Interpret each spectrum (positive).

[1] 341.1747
207.1177 / 7% "C16H15+"; 223.1117 / 21% "C16H15O+"; 235.1132 / 6% "C17H15O+"; 237.1273 / 9% "C17H17O+"; 239.1064 / 11% "C16H15O2+"; 239.1432 / 5% "C17H19O+"; 249.1271 / 9% "C18H17O+ loss of C3H8O3"; 252.1145 / 30% "C17H16O2+•"; 253.1223 / 19% "C17H17O2+ loss of C4H8O2"; 254.1302 / 33% "C17H18O2+•"; 267.1380 / 100% "C18H19O2+ loss of C3H6O2"; 277.1205 / 6%; 278.1305 / 6%; 281.1534 / 8% "C19H21O2+ loss of C2H4O2"; 309.1489 / 22% "C20H21O3+ loss of CH4O"; 310.1568 / 10% "C20H22O3+•"; 326.1512 / 40% "C20H22O4+•"; 341.1742 / 38% "C21H25O4+ (precursor)"
Interpretation: The ion is C21H25O4+. (p = 0.99). Retention 9.5 min.

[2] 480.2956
57.0706 / 3%; 74.0970 / 38%; 87.0446 / 7% "C4H7O2+"; 89.0602 / 70%; 93.0704 / 6% "C7H9+"; 105.0702 / 100% "C8H9+"; 119.0494 / 4% "C8H7O+"; 121.0650 / 85% "C8H9O+"; 131.0856 / 6% "C10H11+"; 133.0860 / 31%; 147.0805 / 14% "C10H11O+"; 149.0962 / 4%; 165.0910 / 24% "C10H13O2+"; 177.1120 / 7%; 209.1170 / 7% "C12H17O3+"; 217.2711 / 5%; 269.1542 / 6%; 359.2068 / 7% "C18H31O7+"
Interpretation: The ion is C26H42NO7+. (p = 0.93). Retention 9.3 min.

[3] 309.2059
57.0706 / 99% "C4H9+"; 83.0861 / 26% "C6H11+"; 85.0288 / 17% "C4H5O2+"; 115.0393 / 74% "C5H7O3+"; 119.0857 / 23% "C9H11+"; 133.1014 / 37% "C10H13+"; 137.0598 / 56% "C8H9O2+"; 147.1169 / 18% "C11H15+"; 151.1120 / 15% "C10H15O+"; 161.0963 / 17% "C11H13O+"; 165.0549 / 44% "C9H9O3+"; 175.1117 / 38% "C12H15O+"; 179.1066 / 33% "C11H15O2+"; 193.1223 / 100% "C12H17O2+"; 197.0801 / 15%; 221.1164 / 43%; 249.1862 / 22% "C16H25O2+ loss of C2H4O2"; 281.2125 / 20% "C17H29O3+ loss of CO"
Interpretation: The ion is C18H29O4+. (p = 1.00). Retention 9.5 min.

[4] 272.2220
55.0552 / 8% "C4H7+"; 57.0707 / 8% "C4H9+"; 67.0553 / 9% "C5H7+"; 69.0708 / 14% "C5H9+"; 71.0863 / 8% "C5H11+"; 81.0704 / 22% "C6H9+"; 83.0861 / 16% "C6H11+"; 93.0706 / 9% "C7H9+"; 95.0860 / 31% "C7H11+"; 97.1015 / 17% "C7H13+"; 107.0863 / 13% "C8H11+"; 109.1021 / 12% "C8H13+"; 121.1014 / 27% "C9H13+"; 135.1177 / 12% "C10H15+"; 177.1639 / 31% "C13H21+ loss of C2H9NO3"; 194.1902 / 33% "C13H24N+ loss of C2H6O3"; 195.1752 / 14% "C13H23O+ loss of C2H7NO2"; 240.1957 / 100% "C14H26NO2+ loss of CH4O"
Interpretation: Ion C15H30NO3+, likely [M+H]+ of C15H29NO3; structure open. (p = 0.96). Retention 9.2 min.

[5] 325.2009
57.0706 / 100% "C4H9+"; 79.0550 / 23% "C6H7+"; 95.0862 / 17% "C7H11+"; 107.0494 / 22% "C7H7O+"; 107.0860 / 17% "C8H11+"; 119.0857 / 18% "C9H11+"; 121.1013 / 16% "C9H13+"; 135.0445 / 15% "C8H7O2+"; 145.1012 / 16% "C11H13+"; 153.0548 / 27% "C8H9O3+"; 159.1170 / 13% "C12H15+"; 165.0915 / 13% "C10H13O2+"; 167.0700 / 31% "C9H11O3+"; 173.0969 / 13% "C12H13O+"; 193.0863 / 13% "C11H13O3+"; 219.9074 / 14%; 251.1425 / 15%; 265.1224 / 18%
Interpretation: The ion is C18H29O5+. (p = 0.96). Retention 9.5 min.

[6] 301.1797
105.0704 / 25% "C8H9+"; 119.0858 / 26% "C9H11+"; 145.1011 / 26% "C11H13+"; 157.1016 / 35% "C12H13+"; 171.1168 / 30% "C13H15+"; 185.0954 / 26%; 195.1172 / 36% "C15H15+"; 199.1116 / 49% "C14H15O+"; 213.1273 / 36% "C15H17O+ loss of C4H8O2"; 223.1118 / 28% "C16H15O+ loss of C3H10O2"; 227.1068 / 45% "C15H15O2+ loss of C4H10O"; 227.1428 / 28% "C16H19O+ loss of C3H6O2"; 240.2322 / 48%; 241.1226 / 68% "C16H17O2+ loss of C3H8O"; 241.1586 / 50% "C17H21O+ loss of C2H4O2"; 255.1746 / 27% "C18H23O+ loss of CH2O2"; 283.1689 / 29% "C19H23O2+ loss of H2O"; 301.1793 / 100% "C19H25O3+ (precursor)"
Interpretation: The ion is C19H25O3+. (p = 1.00). Retention 9.4 min.

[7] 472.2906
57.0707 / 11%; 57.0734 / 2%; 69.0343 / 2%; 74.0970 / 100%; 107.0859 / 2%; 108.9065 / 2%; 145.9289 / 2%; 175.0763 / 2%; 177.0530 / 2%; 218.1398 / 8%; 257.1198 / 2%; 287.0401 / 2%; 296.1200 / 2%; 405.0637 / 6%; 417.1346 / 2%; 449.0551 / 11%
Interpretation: Not annotated. Retention 9.0 min.

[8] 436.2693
74.0970 / 27%; 87.0447 / 7% "C4H7O2+"; 89.0602 / 62%; 91.0547 / 4%; 93.0703 / 8% "C7H9+"; 105.0703 / 100% "C8H9+"; 119.0491 / 4% "C8H7O+"; 119.0858 / 3%; 121.0650 / 73% "C8H9O+"; 131.0857 / 4%; 133.0861 / 34%; 147.0802 / 9% "C10H11O+"; 149.0962 / 4% "C10H13O+"; 165.0911 / 27% "C10H13O2+"; 177.1120 / 5%; 209.1174 / 8% "C12H17O3+"; 269.1542 / 3%; 315.1801 / 18% "C16H27O6+"
Interpretation: The ion is C24H38NO6+. (p = 0.99). Retention 9.2 min.

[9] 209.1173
57.0706 / 19% "C4H9+"; 79.0549 / 8% "C6H7+"; 93.0704 / 16% "C7H9+"; 107.0859 / 23% "C8H11+"; 121.0652 / 11% "C8H9O+ loss of C4H8O2"; 121.1014 / 17% "C9H13+ loss of C3H4O3"; 125.0599 / 22% "C7H9O2+ loss of C5H8O"; 131.0855 / 13% "C10H11+ loss of C2H6O3"; 135.0806 / 14% "C9H11O+ loss of C3H6O2"; 135.1173 / 11% "C10H15+ loss of C2H2O3"; 149.0600 / 10% "C9H9O2+ loss of C3H8O"; 149.0963 / 55% "C10H13O+ loss of C2H4O2"; 149.1325 / 11%; 153.0911 / 13% "C9H13O2+ loss of C3H4O"; 153.1273 / 12% "C10H17O+ loss of C2O2"; 177.0909 / 11% "C11H13O2+ loss of CH4O"; 181.1221 / 45% "C11H17O2+ loss of CO"; 209.1162 / 100% "C12H17O3+ (precursor)"
Interpretation: The ion is C12H17O3+. (p = 0.99). Retention 9.1 min.

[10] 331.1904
119.0854 / 36% "C9H11+"; 183.1173 / 59% "C14H15+"; 187.1115 / 41% "C13H15O+"; 197.0967 / 41% "C14H13O+"; 197.1317 / 50%; 211.1128 / 57% "C15H15O+"; 211.1477 / 40% "C16H19+"; 225.1277 / 42% "C16H17O+"; 229.1221 / 46% "C15H17O2+"; 253.1226 / 59% "C17H17O2+ loss of C3H10O2"; 253.1588 / 42% "C18H21O+ loss of C2H6O3"; 257.1181 / 39% "C16H17O3+ loss of C4H10O"; 257.1547 / 42% "C17H21O2+ loss of C3H6O2"; 271.1380 / 55%; 271.1649 / 56%; 285.1852 / 44% "C19H25O2+ loss of CH2O2"; 299.1643 / 41% "C19H23O3+ loss of CH4O"; 331.1915 / 100% "C20H27O4+ (precursor)"
Interpretation: The ion is C20H27O4+. (p = 1.00). Retention 9.4 min.

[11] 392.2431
57.0704 / 5% "C4H9+"; 74.0971 / 51%; 87.0445 / 4%; 89.0602 / 39%; 91.0543 / 3%; 93.0705 / 5% "C7H9+"; 95.0496 / 3%; 105.0702 / 100% "C8H9+"; 119.0857 / 4% "C9H11+"; 121.0650 / 53% "C8H9O+"; 133.0860 / 17%; 147.0807 / 7% "C10H11O+"; 165.0909 / 29% "C10H13O2+"; 177.1122 / 5%; 183.1018 / 4% "C10H15O3+"; 209.1169 / 4% "C12H17O3+"; 271.1540 / 24% "C14H23O5+"; 303.3380 / 3%
Interpretation: The ion is C22H34NO5+. (p = 1.00). Retention 9.2 min.

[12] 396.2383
57.0706 / 13% "C4H9+"; 74.0971 / 100%; 81.0704 / 7% "C6H9+"; 93.0705 / 8% "C7H9+"; 125.0598 / 6% "C7H9O2+"; 135.1169 / 7% "C10H15+"; 139.0750 / 6% "C8H11O2+"; 147.1166 / 9% "C11H15+"; 153.0909 / 9% "C9H13O2+"; 209.1533 / 10% "C13H21O2+"; 219.1660 / 11%; 255.1726 / 6%; 273.1844 / 10%; 291.1952 / 13% "C18H27O3+"; 301.1793 / 15%; 319.1897 / 10%; 347.1859 / 52% "C20H27O5+ loss of CH7NO"; 379.2097 / 8%
Interpretation: The ion is C21H34NO6+. (p = 1.00). Retention 8.8 min.

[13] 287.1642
119.0857 / 13% "C9H11+"; 143.0855 / 11% "C11H11+"; 145.1013 / 10% "C11H13+"; 157.1018 / 12% "C12H13+"; 159.0805 / 100% "C11H11O+"; 171.0802 / 16% "C12H11O+"; 171.1171 / 22% "C13H15+"; 183.1169 / 11% "C14H15+"; 185.0963 / 31% "C13H13O+"; 185.1322 / 15% "C14H17+"; 199.1112 / 17% "C14H15O+ loss of C4H8O2"; 199.1481 / 12% "C15H19+ loss of C3H4O3"; 213.1277 / 21% "C15H17O+ loss of C3H6O2"; 227.1064 / 23% "C15H15O2+ loss of C3H8O"; 227.1430 / 29% "C16H19O+ loss of C2H4O2"; 241.1591 / 19% "C17H21O+ loss of CH2O2"; 269.1537 / 10% "C18H21O2+ loss of H2O"; 287.1639 / 59% "C18H23O3+ (precursor)"
Interpretation: The ion is C18H23O3+. (p = 1.00). Retention 9.1 min.

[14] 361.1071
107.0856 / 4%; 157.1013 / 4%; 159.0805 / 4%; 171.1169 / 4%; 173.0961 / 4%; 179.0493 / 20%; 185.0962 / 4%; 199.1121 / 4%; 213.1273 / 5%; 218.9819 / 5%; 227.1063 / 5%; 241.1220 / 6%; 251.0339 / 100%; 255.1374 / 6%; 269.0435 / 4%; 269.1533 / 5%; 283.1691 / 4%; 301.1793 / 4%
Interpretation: Unassigned. Retention 9.0 min.

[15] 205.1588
69.0705 / 26% "C5H9+"; 105.0704 / 29% "C8H9+"; 107.0496 / 32% "C7H7O+ loss of C7H14"; 107.0857 / 21% "C8H11+ loss of C6H10O"; 117.0702 / 24% "C9H9+ loss of C5H12O"; 119.0858 / 21% "C9H11+ loss of C5H10O"; 121.0651 / 39% "C8H9O+ loss of C6H12"; 123.0809 / 37% "C8H11O+ loss of C6H10"; 131.0856 / 58% "C10H11+ loss of C4H10O"; 135.0808 / 37% "C9H11O+ loss of C5H10"; 145.0654 / 30%; 145.1013 / 100% "C11H13+ loss of C3H8O"; 149.0960 / 35% "C10H13O+ loss of C4H8"; 159.1170 / 54% "C12H15+ loss of C2H6O"; 163.0755 / 19%; 177.1273 / 30% "C12H17O+ loss of C2H4"; 187.1116 / 58%; 205.1579 / 65% "C14H21O+ (precursor)"
Interpretation: The ion is C14H21O+. (p = 1.00). Retention 9.2 min.

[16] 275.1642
107.0861 / 63% "C8H11+"; 119.0861 / 39% "C9H11+"; 131.0857 / 37% "C10H11+"; 135.0806 / 42% "C9H11O+"; 145.1013 / 44% "C11H13+"; 147.0804 / 36% "C10H11O+"; 159.0808 / 57% "C11H11O+"; 159.1172 / 41% "C12H15+"; 173.0963 / 52% "C12H13O+"; 173.1327 / 60% "C13H17+"; 187.1121 / 47% "C13H15O+ loss of C4H8O2"; 197.1322 / 42% "C15H17+ loss of C2H6O3"; 201.0919 / 39% "C13H13O2+ loss of C4H10O"; 201.1274 / 69% "C14H17O+ loss of C3H6O2"; 215.1072 / 64% "C14H15O2+ loss of C3H8O"; 215.1429 / 93% "C15H19O+ loss of C2H4O2"; 243.1380 / 58% "C16H19O2+ loss of CH4O"; 275.1638 / 100% "C17H23O3+ (precursor)"
Interpretation: The ion is C17H23O3+. (p = 1.00). Retention 9.5 min.

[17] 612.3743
57.0708 / 7% "C4H9+"; 74.0970 / 64%; 87.0444 / 10% "C4H7O2+"; 89.0602 / 90% "C4H9O2+"; 91.0548 / 8% "C7H7+"; 93.0702 / 7% "C7H9+"; 105.0702 / 100% "C8H9+"; 119.0495 / 7% "C8H7O+"; 121.0650 / 84% "C8H9O+"; 131.0855 / 11% "C10H11+"; 133.0860 / 40% "C6H13O3+"; 147.0805 / 16% "C10H11O+"; 149.0961 / 7% "C10H13O+"; 165.0910 / 9% "C10H13O2+"; 177.1122 / 8% "C8H17O4+"; 216.8736 / 14%; 269.1532 / 10% "C18H21O2+"; 303.3246 / 5%
Interpretation: The ion is C32H54NO10+. (p = 0.90). Retention 9.3 min.

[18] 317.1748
81.0703 / 27% "C6H9+"; 105.0704 / 30% "C8H9+"; 169.1014 / 29% "C13H13+"; 171.1172 / 28% "C13H15+"; 183.1165 / 39% "C14H15+"; 197.0970 / 30% "C14H13O+"; 197.1335 / 41% "C15H17+"; 211.1118 / 32% "C15H15O+"; 229.1219 / 27% "C15H17O2+ loss of C4H8O2"; 239.1423 / 27%; 243.1011 / 28% "C15H15O3+ loss of C4H10O"; 243.1376 / 39% "C16H19O2+ loss of C3H6O2"; 257.1173 / 39% "C16H17O3+ loss of C3H8O"; 257.1532 / 49% "C17H21O2+ loss of C2H4O2"; 271.1682 / 30%; 285.1475 / 32%; 299.1628 / 29%; 317.1735 / 100% "C19H25O4+ (precursor)"
Interpretation: The ion is C19H25O4+. (p = 1.00). Retention 9.0 min.

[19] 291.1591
137.0962 / 89% "C9H13O+"; 143.0858 / 27% "C11H11+"; 157.1012 / 31% "C12H13+"; 171.1167 / 43% "C13H15+"; 175.0754 / 64% "C11H11O2+"; 181.0859 / 48% "C10H13O3+"; 185.1329 / 28% "C14H17+"; 189.0909 / 29% "C12H13O2+"; 189.1279 / 29% "C13H17O+"; 203.1064 / 29% "C13H15O2+ loss of C4H8O2"; 207.0650 / 42% "C11H11O4+ loss of C6H12"; 213.1280 / 27% "C15H17O+ loss of C2H6O3"; 217.1229 / 40% "C14H17O2+ loss of C3H6O2"; 217.2209 / 28%; 231.1003 / 36%; 231.1382 / 100% "C15H19O2+ loss of C2H4O2"; 259.1326 / 31% "C16H19O3+ loss of CH4O"; 291.1590 / 71% "C17H23O4+ (precursor)"
Interpretation: The ion is C17H23O4+. (p = 1.00). Retention 8.9 min.

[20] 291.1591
95.0862 / 22% "C7H11+"; 107.0859 / 22% "C8H11+"; 133.1012 / 26% "C10H13+"; 143.0857 / 29% "C11H11+"; 157.1012 / 42% "C12H13+"; 171.1172 / 45% "C13H15+"; 185.0963 / 75% "C13H13O+"; 185.1322 / 28% "C14H17+"; 189.0910 / 54% "C12H13O2+"; 189.1276 / 26% "C13H17O+"; 199.1117 / 36% "C14H15O+ loss of C3H8O3"; 203.1066 / 44% "C13H15O2+ loss of C4H8O2"; 213.1276 / 35% "C15H17O+ loss of C2H6O3"; 217.1226 / 55% "C14H17O2+ loss of C3H6O2"; 231.1014 / 38% "C14H15O3+ loss of C3H8O"; 231.1382 / 100% "C15H19O2+ loss of C2H4O2"; 259.1324 / 80% "C16H19O3+ loss of CH4O"; 291.1587 / 48% "C17H23O4+ (precursor)"
Interpretation: The ion is C17H23O4+. (p = 1.00). Retention 9.3 min.

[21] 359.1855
119.0862 / 24% "C9H11+"; 145.1014 / 22% "C11H13+"; 169.1017 / 18% "C13H13+"; 173.0961 / 98% "C12H13O+"; 197.0965 / 18% "C14H13O+"; 197.1322 / 17% "C15H17+"; 211.1120 / 25% "C15H15O+"; 215.1426 / 69% "C15H19O+"; 239.1071 / 17% "C16H15O2+"; 239.1433 / 20% "C17H19O+"; 253.1220 / 19% "C17H17O2+"; 253.1596 / 18% "C18H21O+"; 267.1384 / 22% "C18H19O2+ loss of C3H8O3"; 281.1545 / 27% "C19H21O2+ loss of C2H6O3"; 299.1278 / 20% "C18H19O4+ loss of C3H8O"; 299.1645 / 29% "C19H23O3+ loss of C2H4O2"; 327.1588 / 25% "C20H23O4+ loss of CH4O"; 359.1850 / 100% "C21H27O5+ (precursor)"
Interpretation: The ion is C21H27O5+. (p = 1.00). Retention 8.8 min.

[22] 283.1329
121.1015 / 5% "C9H13+"; 145.1015 / 7% "C11H13+"; 149.0965 / 5% "C10H13O+"; 163.1118 / 6% "C11H15O+"; 173.0968 / 6% "C12H13O+"; 181.1016 / 4% "C14H13+"; 191.1066 / 6% "C12H15O2+ loss of C6H4O"; 195.1177 / 8% "C15H15+ loss of C3H4O3"; 205.1228 / 4%; 209.0966 / 6% "C15H13O+ loss of C3H6O2"; 209.1322 / 7% "C16H17+ loss of C2H2O3"; 213.1276 / 4% "C15H17O+ loss of C3H2O2"; 223.1118 / 12% "C16H15O+ loss of C2H4O2"; 223.1485 / 7%; 241.1226 / 5% "C16H17O2+ loss of C2H2O"; 255.1383 / 5% "C17H19O2+ loss of CO"; 265.1223 / 100% "C18H17O2+ loss of H2O"; 283.1332 / 60% "C18H19O3+ (precursor)"
Interpretation: The ion is C18H19O3+. (p = 1.00). Retention 9.0 min.

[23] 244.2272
57.0705 / 16% "C4H9+"; 62.0607 / 100% "C2H8NO+"; 71.0860 / 10% "C5H11+"; 81.0704 / 3%; 85.1017 / 5% "C6H13+"; 95.0856 / 8% "C7H11+"; 109.1013 / 5% "C8H13+"; 114.1196 / 4%; 156.0895 / 4%; 170.0702 / 4%; 170.1057 / 5%; 183.0788 / 4%; 184.0834 / 4%; 184.1204 / 6%; 216.1101 / 6%; 226.2155 / 9%; 227.2007 / 10% "C14H27O2+ loss of NH3"; 244.2299 / 4% "C14H30NO2+ (precursor)"
Interpretation: N-acylethanolamine; NAE 12:0; C14H29NO2; [M+H]+. The spectrum gives chain length, not branching or attachment site. Retention 9.4 min.

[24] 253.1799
57.0706 / 32% "C4H9+"; 81.0340 / 4%; 95.0496 / 6% "C6H7O+"; 97.0289 / 16% "C5H5O2+"; 99.0445 / 6% "C5H7O2+"; 105.0703 / 2%; 109.1016 / 2%; 113.0599 / 3%; 119.0859 / 2%; 123.0443 / 15% "C7H7O2+"; 133.1014 / 3%; 137.0962 / 4%; 141.0547 / 71% "C7H9O3+"; 151.1118 / 7% "C10H15O+"; 179.1067 / 31% "C11H15O2+ loss of C4H10O"; 193.1223 / 2%; 197.1173 / 100% "C11H17O3+ loss of C4H8"; 253.1815 / 4% "C15H25O3+ (precursor)"
Interpretation: Ion C15H25O3+, likely [M+H]+ of C15H24O3; structure open. (p = 0.95). Retention 9.5 min.
Ranked candidates for C15H24O3 [M+H]+: 5,7-ditert-butyl-8-oxabicyclo[3.2.1]octane-3,6-dione, CC(C)(C)C1C(=O)C2(C(C)(C)C)CC(=O)CC1O2: 7% | CC(C)(C)CC(=O)C=CC=CC(=O)OC(C)(C)C (in silico): 4% | not listed: 89%

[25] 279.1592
119.0861 / 36% "C9H11+"; 131.0856 / 47% "C10H11+"; 133.1011 / 25% "C10H13+"; 145.1010 / 37% "C11H13+"; 149.0965 / 26% "C10H13O+"; 159.0809 / 50% "C11H11O+"; 159.1171 / 99% "C12H15+"; 173.0966 / 29% "C12H13O+"; 173.1326 / 56% "C13H17+"; 177.0910 / 31% "C11H13O2+"; 187.1122 / 55% "C13H15O+ loss of C3H8O3"; 191.1070 / 77% "C12H15O2+ loss of C4H8O2"; 201.1272 / 43% "C14H17O+ loss of C2H6O3"; 205.0860 / 28% "C12H13O3+ loss of C4H10O"; 205.1219 / 37% "C13H17O2+ loss of C3H6O2"; 219.1014 / 45% "C13H15O3+ loss of C3H8O"; 219.1382 / 100% "C14H19O2+ loss of C2H4O2"; 247.1327 / 61% "C15H19O3+ loss of CH4O"
Interpretation: The ion is C16H23O4+. (p = 1.00). Retention 8.6 min.

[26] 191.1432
93.0704 / 21% "C7H9+ loss of C6H10O"; 105.0704 / 13% "C8H9+ loss of C5H10O"; 107.0858 / 31% "C8H11+ loss of C5H8O"; 117.0701 / 10% "C9H9+ loss of C4H10O"; 119.0859 / 12% "C9H11+ loss of C4H8O"; 121.1014 / 19% "C9H13+ loss of C4H6O"; 131.0856 / 35% "C10H11+ loss of C3H8O"; 135.0805 / 90% "C9H11O+ loss of C4H8"; 135.1169 / 12% "C10H15+ loss of C3H4O"; 139.9824 / 10%; 145.1014 / 23% "C11H13+ loss of C2H6O"; 149.0965 / 21% "C10H13O+ loss of C3H6"; 149.1327 / 19% "C11H17+ loss of C2H2O"; 163.1120 / 13% "C11H15O+ loss of C2H4"; 167.9762 / 10%; 173.0968 / 15%; 173.1330 / 15% "C13H17+ loss of H2O"; 191.1431 / 100% "C13H19O+ (precursor)"
Interpretation: The ion is C13H19O+. (p = 1.00). Retention 9.5 min.

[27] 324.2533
57.0706 / 11% "C4H9+"; 60.0044 / 1%; 74.0971 / 100% "C4H12N+"; 79.0550 / 1%; 173.1332 / 4%; 219.1379 / 11%; 232.1404 / 1%; 303.3368 / 2%
Interpretation: The ion is C19H34NO3+. (p = 0.98). Retention 9.1 min.

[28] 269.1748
57.0706 / 13% "C4H9+"; 73.0654 / 9% "C4H9O+"; 95.0859 / 10% "C7H11+"; 107.0858 / 8% "C8H11+"; 109.1015 / 28% "C8H13+"; 111.0805 / 5% "C7H11O+"; 125.0961 / 6% "C8H13O+"; 135.0806 / 17% "C9H11O+"; 137.0963 / 12% "C9H13O+"; 139.0755 / 19% "C8H11O2+"; 149.1328 / 18% "C11H17+"; 151.1483 / 21% "C11H19+"; 167.1430 / 13% "C11H19O+"; 175.1485 / 6% "C13H19+ loss of C2H6O4"; 191.1433 / 9% "C13H19O+ loss of C2H6O3"; 193.1586 / 8% "C13H21O+ loss of C2H4O3"; 195.1380 / 100% "C12H19O2+ loss of C3H6O2"; 209.1336 / 7%
Interpretation: Ion C15H25O4+, likely [M+H]+ of C15H24O4; structure open. (p = 0.90). Retention 9.4 min.

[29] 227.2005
69.0705 / 89% "C5H9+"; 79.0549 / 42% "C6H7+"; 81.0703 / 55% "C6H9+"; 83.0860 / 47% "C6H11+"; 93.0704 / 50% "C7H9+"; 95.0861 / 94% "C7H11+"; 107.0858 / 56% "C8H11+"; 109.1015 / 100% "C8H13+"; 121.1014 / 61% "C9H13+"; 135.1168 / 74%; 149.1324 / 73% "C11H17+ loss of C3H10O2"; 151.1481 / 76% "C11H19+ loss of C3H8O2"; 157.1013 / 53%; 171.1170 / 51%; 181.1020 / 38%; 185.0957 / 73%; 185.1330 / 41%; 199.1114 / 62%
Interpretation: The ion is C14H27O2+. (p = 0.99). Retention 9.3 min.

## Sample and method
Source given for the study: environmental samples
MS platform: Q Exactive HF
Preparation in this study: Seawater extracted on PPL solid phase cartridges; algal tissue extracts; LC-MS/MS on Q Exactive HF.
Material: seawater dissolved organic matter
Extract: PPL solid phase extraction
Setting: kelp forest site 1
Water position: Mid_water
Data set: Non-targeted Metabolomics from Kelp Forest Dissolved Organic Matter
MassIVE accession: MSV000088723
